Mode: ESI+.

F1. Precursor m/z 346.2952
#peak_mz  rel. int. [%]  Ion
95.0856  100  C7H11+
81.0701  87  C6H9+
109.1012  57  C8H13+
67.0546  54  C5H7+
279.2319  45  C18H31O2+
123.1170  35  C9H15+
121.1013  32  C9H13+
261.2213  31  C18H29O+
173.1178  25  C9H17O3+
80.9479  24
161.1328  22  C12H17+
135.1171  20  C10H15+
243.2102  19  C18H27+
90.9769  19
-> Likely formula C19H36O4 ([M+NH4]+, ion C19H40NO4+). Confidence 0.94. It comes off at 6.2 min.

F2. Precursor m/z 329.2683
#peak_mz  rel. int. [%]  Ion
95.0856  100  C7H11+
81.0701  97  C6H9+
109.1013  66  C8H13+
279.2317  57  C18H31O2+
67.0546  51  C5H7+
123.1169  38  C9H15+
121.1013  32  C9H13+
261.2213  28  C18H29O+
135.1169  28  C10H15+
161.1326  25  C12H17+
147.1170  21  C11H15+
93.0700  20  C7H9+
69.0702  19  C5H9+
97.1015  18  C7H13+
-> Likely formula C19H36O4 ([M+H]+, ion C19H37O4+). Confidence 0.86. It comes off at 6.2 min.

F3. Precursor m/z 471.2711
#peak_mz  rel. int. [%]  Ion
299.2577  100  C18H35O3+
155.0108  12  C3H8O5P+
57.0703  12  C4H9+
300.2625  11
95.0858  10  C7H11+
81.0700  9  C6H9+
98.9843  7  H4O4P+
71.0859  7  C5H11+
83.0857  6  C6H11+
109.1012  3
69.0703  3
85.1014  3
-> Lipid LPG 15:0 (C21H43O9P, [M+H]+); chains and positions are not fixed. Confidence 0.94. It comes off at 6.0 min.

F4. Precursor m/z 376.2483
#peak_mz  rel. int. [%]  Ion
252.1232  100  C13H18NO4+
308.1854  20  C17H26NO4+
69.0702  18  C5H9+
376.2505  9  precursor
357.2795  9
320.1858  9  C18H26NO4+
128.1068  8  C7H14NO+
358.2827  7
253.1266  4
-> Composition C22H34NO4+; not identified further. Confidence 0.97. It comes off at 5.6 min.

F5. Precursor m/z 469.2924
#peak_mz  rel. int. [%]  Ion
155.0105  100  C3H8O5P+
98.9842  44  H4O4P+
173.0210  15  C3H10O6P+
229.0473  11  C6H14O7P+
83.0857  8  C6H11+
97.1011  7  C7H13+
69.0703  6  C5H9+
57.0340  5  C3H5O+
71.0859  4  C5H11+
57.0704  3
111.1165  3
-> Lipid LPG O-16:1 (C22H45O8P, [M+H]+); chains and positions are not fixed. Confidence 0.93. It comes off at 6.6 min.

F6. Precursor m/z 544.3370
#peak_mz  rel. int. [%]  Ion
104.1071  100  C5H14NO+
485.2641  36  C23H43NaO7P+
86.0966  19  C5H12N+
146.9818  16  C2H5NaO4P+
544.3395  9  precursor
-> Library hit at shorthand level: LPC 18:1 | C26H52NO7P | [M+Na]+. Class: lysophosphatidylcholine. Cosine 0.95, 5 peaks. It comes off at 6.4 min.

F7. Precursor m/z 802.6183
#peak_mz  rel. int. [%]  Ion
357.2792  100  C24H37O2+
358.2830  12
339.2685  12  C24H35O+
413.2669  6
375.2886  6  C24H39O3+
215.1797  5  C16H23+
356.2669  5
195.1377  4
355.2637  4
410.3273  4
247.1693  4
321.2570  4
221.1544  3
175.1479  3
-> Composition C48H84NO8+; not identified further. This ion alone may not settle the call. Confidence 0.97. It comes off at 5.7 min.

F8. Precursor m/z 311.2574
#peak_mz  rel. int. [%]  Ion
95.0856  100  C7H11+
81.0701  100  C6H9+
109.1013  53  C8H13+
67.0546  52  C5H7+
279.2313  29  C18H31O2+
123.1167  27  C9H15+
121.1013  26  C9H13+
135.1168  24  C10H15+
161.1327  22  C12H17+
69.0703  20  C5H9+
107.0858  20  C8H11+
93.0700  19  C7H9+
71.0496  18  C4H7O+
85.0649  16  C5H9O+
-> Composition C19H35O3+; not identified further. Likely class: Fatty Acyls. Confidence 1.00. It comes off at 6.2 min.

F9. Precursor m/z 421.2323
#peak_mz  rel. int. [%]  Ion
421.2329  100  precursor
146.9818  37  C2H5NaO4P+
321.1436  28  C12H27NaO6P+
221.0548  12  C6H15NaO5P+
80.9480  5
203.0441  5  C6H13NaO4P+
90.9767  5
322.1453  3
141.0884  2  C6H14NaO2+
158.9647  1
-> Likely formula C18H39O7P ([M+Na]+, ion C18H39NaO7P+). Likely class: Organic phosphoric acids and derivatives. Confidence 0.99. It comes off at 6.5 min.
Chance of each structure for C18H39O7P [M+Na]+: Tri(butoxyethyl)phosphate, CCCCOCCOP(=O)(OCCOCCCC)OCCOCCCC (0.17) | something else (0.83)

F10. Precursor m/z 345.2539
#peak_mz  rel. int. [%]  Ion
130.0653  100  C9H8N+
156.0811  92  C11H10N+
174.0915  45  C11H12NO+
191.1184  27  C11H15N2O+
345.2548  13  precursor
327.2437  9  C21H31N2O+
132.0809  7  C9H10N+
90.9767  5
131.0686  3
263.1480  3
-> Likely formula C21H32N2O2 ([M+H]+, ion C21H33N2O2+). Likely class: Indoles and derivatives. Confidence 0.98. It comes off at 5.9 min.
Chance of each structure for C21H32N2O2 [M+H]+: CCCCCCCCCC(=O)NC(CO)Cc1c[nH]c2ccccc12 (in silico) (0.21) | something else (0.79)

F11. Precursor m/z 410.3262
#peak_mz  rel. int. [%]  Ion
357.2791  100  C24H37O2+
339.2683  13  C24H35O+
358.2826  12
356.2670  10
215.1797  9  C16H23+
135.1169  8  C10H15+
95.0856  7  C7H11+
161.1328  6  C12H17+
195.1381  6  C12H19O2+
175.1483  6  C13H19+
243.2108  6
81.0701  6  C6H9+
321.2576  6  C24H33+
149.1326  6  C11H17+
-> ChenoDeoxyCholic acid, CC(CCC(=O)O)C1CCC2C3C(O)CC4CC(O)CCC4(C)C3CCC12C or a close isomer (C24H40O4, [M+NH4]+). Likely class: Steroids and steroid derivatives. Confidence 0.91. It comes off at 5.7 min.
Chance of each structure for C24H40O4 [M+NH4]+: Deoxycholic acid, CC(CCC(=O)O)C1CCC2C3CCC4CC(O)CCC4(C)C3CC(O)C12C (0.30) | ChenoDeoxyCholic acid, CC(CCC(=O)O)C1CCC2C3C(O)CC4CC(O)CCC4(C)C3CCC12C (0.11) | Hyodeoxycholic acid, CC(CCC(=O)O)C1CCC2C3CC(O)C4CC(O)CCC4(C)C3CCC12C (0.09) | 11beta,12beta-Dihydroxy-5beta-cholan-24-oic Acid, CC(CCC(=O)O)C1CCC2C3CCC4CCCCC4(C)C3C(O)C(O)C12C (0.05) | CC(CCC(=O)O)C1CCC2C3CCC4CC(O)CCC4(C)C3C(O)CC12C (0.05) | something else (0.40)

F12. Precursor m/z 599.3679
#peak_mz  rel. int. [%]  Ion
192.0656  100  C10H10NO3+
146.0602  60  C9H8NO+
174.0552  46  C10H8NO2+
355.2633  34  C24H35O2+
193.0699  5
356.2654  4
-> Likely formula C34H47NO7 ([M+NH4]+, ion C34H51N2O7+). Likely class: Steroids and steroid derivatives. Confidence 0.98. It comes off at 5.9 min.
Chance of each structure for C34H47NO7 [M+NH4]+: CC(CCC(=O)O)C1CCC2C3C(O)CC4CC(OC(=O)CC5C(=O)Nc6ccccc65)CCC4(C)C3CC(O)C12C (in silico) (0.15) | something else (0.85)

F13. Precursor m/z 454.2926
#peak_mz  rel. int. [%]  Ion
313.2730  100  C19H37O3+
282.2800  20  C18H36NO+
57.0705  19  C4H9+
95.0856  17  C7H11+
71.0860  14  C5H11+
81.0703  6  C6H9+
109.1012  6  C8H13+
299.2583  6  C18H35O3+
85.1014  5  C6H13+
155.0112  5  C3H8O5P+
111.0811  5  C7H11O+
69.0704  5  C5H9+
97.1015  4  C7H13+
314.2747  4
-> Lipid: LPE 16:0 (C21H44NO7P, [M+H]+). It comes off at 6.1 min.

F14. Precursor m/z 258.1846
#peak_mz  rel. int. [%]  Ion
258.1852  100  precursor
215.1304  13  C14H17NO+•
228.1386  12  C15H18NO+
243.1613  11  C16H21NO+•
242.1540  5  C16H20NO+
216.1378  3  C14H18NO+
214.1216  3
202.1232  3  C13H16NO+
230.1541  2  C15H20NO+
216.0801  2
74.9426  2
62.9127  2
-> Composition C17H24NO+; not identified further. Confidence 0.99. It comes off at 6.8 min.

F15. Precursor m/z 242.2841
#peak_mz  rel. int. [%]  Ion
242.2844  100  precursor
57.0704  42  C4H9+
71.0858  32  C5H11+
85.1013  20  C6H13+
-> Composition C16H36N+; not identified further. Likely class: Organonitrogen compounds. Confidence 1.00. It comes off at 6.4 min.

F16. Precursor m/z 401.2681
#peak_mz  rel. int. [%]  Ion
151.0755  100  C9H11O2+
129.9875  18
191.1069  17  C12H15O2+
149.1325  11  C11H17+
121.1015  5  C9H13+
401.2697  4  precursor
283.2630  4
152.0792  4
232.9273  4
109.1011  4
317.8237  3
107.0855  3
142.1739  3
-> Likely formula C25H36O4 ([M+H]+, ion C25H37O4+). Likely class: Prenol lipids. Confidence 0.92. It comes off at 6.8 min.
Chance of each structure for C25H36O4 [M+H]+: 11'-carboxy-gamma-tocotrienol, CC(=CCCC1(C)CCc2cc(O)c(C)c(C)c2O1)CCC=C(C)CCC(=O)O (0.50) | something else (0.50)

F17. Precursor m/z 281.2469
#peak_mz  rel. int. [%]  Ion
69.0702  100  C5H9+
97.1012  93  C7H13+
83.0857  83  C6H11+
81.0701  61  C6H9+
95.0855  57  C7H11+
55.0547  41  C4H7+
109.1012  37  C8H13+
245.2265  35  C18H29+
111.1168  31  C8H15+
133.1012  30  C10H13+
121.1012  29  C9H13+
57.0703  27  C4H9+
263.2369  26  C18H31O+
107.0854  25  C8H11+
-> Composition C18H33O2+; not identified further. Likely class: Fatty Acyls. Confidence 1.00. It comes off at 6.4 min.

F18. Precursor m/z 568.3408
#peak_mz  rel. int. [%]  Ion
184.0735  100  C5H15NO4P+
104.1071  89  C5H14NO+
86.0966  23  C5H12N+
268.8040  5
125.0000  5  C2H6O4P+
550.3294  4  C30H49NO6P+
158.9634  4
-> LPC 22:6, C30H50NO7P, [M+H]+; lysophosphatidylcholine by its class-specific fragments. Double-bond position and branching are not determined. It comes off at 6.0 min.

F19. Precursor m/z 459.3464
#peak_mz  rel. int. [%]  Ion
177.1639  100  C13H21+
201.1639  45  C15H21+
247.1697  33  C16H23O2+
187.1482  32  C14H19+
175.1485  27  C13H19+
121.1013  25  C9H13+
233.1538  23  C15H21O2+
145.1010  23  C11H13+
95.0855  22  C7H11+
107.0856  19  C8H11+
119.0858  18  C9H11+
203.1796  17  C15H23+
189.1646  17  C14H21+
109.1011  16  C8H13+
-> Likely formula C29H46O4 ([M+H]+, ion C29H47O4+). Likely class: Prenol lipids. Confidence 0.97. It comes off at 6.4 min.

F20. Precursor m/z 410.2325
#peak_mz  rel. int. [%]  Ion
364.2287  100  C24H30NO2+
392.2228  57  C25H30NO3+
170.1178  56  C9H16NO2+
229.1582  29  C16H21O+
90.9769  23
357.2792  14
392.2730  9
365.2292  7
121.1012  7  C9H13+
119.0863  6  C9H11+
62.0758  6
-> Likely formula C25H31NO4 ([M+H]+, ion C25H32NO4+). Confidence 0.88. It comes off at 6.1 min.

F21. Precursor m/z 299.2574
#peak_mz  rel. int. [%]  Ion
97.1013  100  C7H13+
83.0857  89  C6H11+
69.0702  82  C5H9+
81.0701  64  C6H9+
95.0856  63  C7H11+
109.1012  46  C8H13+
111.1169  45  C8H15+
245.2269  39  C18H29+
121.1013  37  C9H13+
55.0548  35  C4H7+
263.2366  31  C18H31O+
67.0546  29  C5H7+
107.0857  29  C8H11+
135.1172  28  C10H15+
-> Composition C18H35O3+; not identified further. Confidence 1.00. It comes off at 6.4 min.

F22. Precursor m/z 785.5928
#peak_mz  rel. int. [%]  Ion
357.2792  100  C24H37O2+
339.2687  13  C24H35O+
358.2826  11
215.1797  7  C16H23+
135.1168  6  C10H15+
321.2577  6  C24H33+
161.1326  5  C12H17+
195.1380  5  C12H19O2+
221.1538  5  C14H21O2+
81.0701  5  C6H9+
149.1326  5  C11H17+
175.1484  5  C13H19+
243.2108  4  C18H27+
95.0855  4  C7H11+
-> Composition C48H81O8+; not identified further. Likely class: Steroids and steroid derivatives. Confidence 1.00. It comes off at 5.7 min.
Chance of each structure for C24H40O4 [2M+H]+: Deoxycholic acid, CC(CCC(=O)O)C1CCC2C3CCC4CC(O)CCC4(C)C3CC(O)C12C (0.30) | ChenoDeoxyCholic acid, CC(CCC(=O)O)C1CCC2C3C(O)CC4CC(O)CCC4(C)C3CCC12C (0.13) | Hyodeoxycholic acid, CC(CCC(=O)O)C1CCC2C3CC(O)C4CC(O)CCC4(C)C3CCC12C (0.05) | CC(CCC(=O)O)C1CCC2C3CCC4CC(O)CCC4(C)C3C(O)CC12C (0.04) | 1beta,3alpha-Dihydroxy-5beta-cholan-24-oic Acid, CC(CCC(=O)O)C1CCC2C3CCC4CC(O)CC(O)C4(C)C3CCC12C (0.03) | something else (0.45)

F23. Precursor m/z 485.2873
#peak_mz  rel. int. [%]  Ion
313.2734  100  C19H37O3+
57.0704  15
155.0106  14  C3H8O5P+
314.2773  13
71.0859  11
85.1015  10
98.9844  8
95.0856  8
81.0701  6
83.0858  6
109.1013  5  C8H13+
449.2670  4  C22H42O7P+
-> [M+H]+ of C22H45O9P. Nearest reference: LPG 16:0; the fit is partial. (lysophosphatidylglycerol). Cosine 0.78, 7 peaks. It comes off at 6.4 min.

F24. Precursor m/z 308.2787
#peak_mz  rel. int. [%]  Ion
89.0598  100
151.0966  58  C6H15O4+
133.0859  30
85.1013  26  C6H13+
71.0858  24  C5H11+
57.0704  21  C4H9+
291.2526  21  C16H35O4+
107.0704  6  C4H11O3+
-> Likely formula C16H34O4 ([M+NH4]+, ion C16H38NO4+). Likely class: Organooxygen compounds. Confidence 0.98. It comes off at 6.3 min.
Chance of each structure for C16H34O4 [M+NH4]+: 2-[2-(2-decoxyethoxy)ethoxy]ethanol, CCCCCCCCCCOCCOCCOCCO (0.49) | 2-[2-[2-(8-methylnonoxy)ethoxy]ethoxy]ethanol, CC(C)CCCCCCCOCCOCCOCCO (0.14) | 2-[2-[2-(3-methylnonoxy)ethoxy]ethoxy]ethanol, CCCCCCC(C)CCOCCOCCOCCO (0.06) | 2-[2-[2-(7-methylnonoxy)ethoxy]ethoxy]ethanol, CCC(C)CCCCCCOCCOCCOCCO (0.04) | something else (0.27)

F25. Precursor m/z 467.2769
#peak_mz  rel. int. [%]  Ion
155.0106  100  C3H8O5P+
98.9843  58  H4O4P+
173.0212  26  C3H10O6P+
95.0857  13  C7H11+
229.0476  13  C6H14O7P+
81.0702  12  C6H9+
109.1013  7  C8H13+
67.0545  6  C5H7+
83.0857  5  C6H11+
123.1171  4  C9H15+
57.0341  4
247.0574  3
64.9779  3
-> Composition C22H44O8P+; not identified further. Likely class: Glycerophospholipids. Confidence 0.99. It comes off at 6.1 min.

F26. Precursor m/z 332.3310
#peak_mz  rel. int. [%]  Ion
119.0857  100  C9H11+
332.3307  43  precursor
212.2375  15  C14H30N+
149.0600  13
136.0791  12
118.0687  9
314.2526  9
128.9538  6
284.2580  5
70.0653  5  C4H8N+
101.0421  4
227.2007  3
58.0657  3
-> Likely formula C23H42N ([M]+, ion C23H42N+). Likely class: Benzene and substituted derivatives. Confidence 0.93. It comes off at 6.7 min.
Chance of each structure for C23H42N [M]+: dodecyl-[(4-ethylphenyl)methyl]-dimethylazanium, CCCCCCCCCCCC[N+](C)(C)Cc1ccc(CC)cc1 (0.45) | CCCCCCCCCCCC[N+](C)(C)Cc1cc(C)cc(C)c1 (in silico) (0.04) | something else (0.51)

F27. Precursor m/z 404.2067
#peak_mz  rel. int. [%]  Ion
105.0700  100  C8H9+
121.0650  37  C8H9O+
69.0339  11  C4H5O+
93.0698  7  C7H9+
129.0548  7  C6H9O3+
147.0653  7  C6H11O4+
-> Likely formula C22H26O6 ([M+NH4]+, ion C22H30NO6+). Confidence 0.97. It comes off at 5.5 min.
Chance of each structure for C22H26O6 [M+NH4]+: Cc1ccc(C2OC3COC(c4ccc(C)cc4)OC3C(C(O)CO)O2)cc1 (0.47) | Cc1ccc(C2OCC(C(O)C(O)C3COC(c4ccc(C)cc4)O3)O2)cc1 (0.09) | Cc1ccccc1C1OC2COC(c3ccccc3C)OC2C(C(O)CO)O1 (0.04) | Cc1ccc(C2OCC(C3OC(c4ccc(C)cc4)OC3C(O)CO)O2)cc1 (0.03) | something else (0.37)

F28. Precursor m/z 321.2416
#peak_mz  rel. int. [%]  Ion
321.2426  100  precursor
151.1120  35  C10H15O+
179.1431  15  C12H19O+
222.0937  7
195.0038  7
248.2986  6
81.0699  6  C6H9+
227.0995  6
-> Composition C20H33O3+; not identified further. Confidence 0.98. It comes off at 6.4 min.

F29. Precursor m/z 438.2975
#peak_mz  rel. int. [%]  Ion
266.2843  100  C18H36N+
284.2941  43  C18H38NO+
438.2978  27  precursor
420.2884  22  C21H43NO5P+
84.0809  6  C5H10N+
95.0856  6  C7H11+
155.0103  6  C3H8O5P+
90.9767  5
267.2873  5
285.2975  4
165.0905  3
81.0699  3  C6H9+
364.2608  3  C18H39NO4P+
-> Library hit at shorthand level: LPE O-16:1 | C21H44NO6P | [M+H]+. Compound class: ether lysophosphatidylethanolamine. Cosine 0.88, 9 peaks. It comes off at 6.4 min.

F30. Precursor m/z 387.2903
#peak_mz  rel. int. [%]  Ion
105.0699  100  C8H9+
369.2796  83  C25H37O2+
209.1330  23  C16H17+
119.0493  23  C8H7O+
370.2842  12
121.0644  10  C8H9O+
95.0856  10  C7H11+
199.1479  10  C15H19+
147.1176  9  C11H15+
227.1442  9  C16H19O+
145.1016  9  C11H13+
107.0855  9  C8H11+
213.1649  9
93.0695  9  C7H9+
-> Tentative composition C25H39O3+. Confidence 0.70. It comes off at 5.7 min.

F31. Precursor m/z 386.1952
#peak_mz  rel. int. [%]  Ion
105.0700  100  C8H9+
83.0494  19  C5H7O+
111.0442  18  C6H7O2+
121.0649  15  C8H9O+
313.1199  11
249.1115  9  C14H17O4+
85.0286  8  C4H5O2+
333.3473  3
-> Likely formula C22H24O5 ([M+NH4]+, ion C22H28NO5+). Confidence 0.95. It comes off at 6.0 min.

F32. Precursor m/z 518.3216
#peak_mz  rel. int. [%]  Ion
104.1071  100  C5H14NO+
459.2489  36  C21H41NaO7P+
86.0966  16  C5H12N+
146.9819  15  C2H5NaO4P+
518.3222  10  precursor
313.2738  8  C19H37O3+
460.2513  4
-> LPC 16:0, C24H50NO7P, [M+Na]+ (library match). Class: lysophosphatidylcholine. It comes off at 6.2 min.

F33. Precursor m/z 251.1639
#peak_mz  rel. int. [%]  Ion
191.1067  100  C12H15O2+
251.1642  37  precursor
233.1537  30  C15H21O2+
179.1068  18  C11H15O2+
57.0705  10  C4H9+
177.0912  7  C11H13O2+
80.9480  6
205.1220  6  C13H17O2+
192.1094  3
-> Composition C15H23O3+; not identified further. Confidence 1.00. It comes off at 5.7 min.
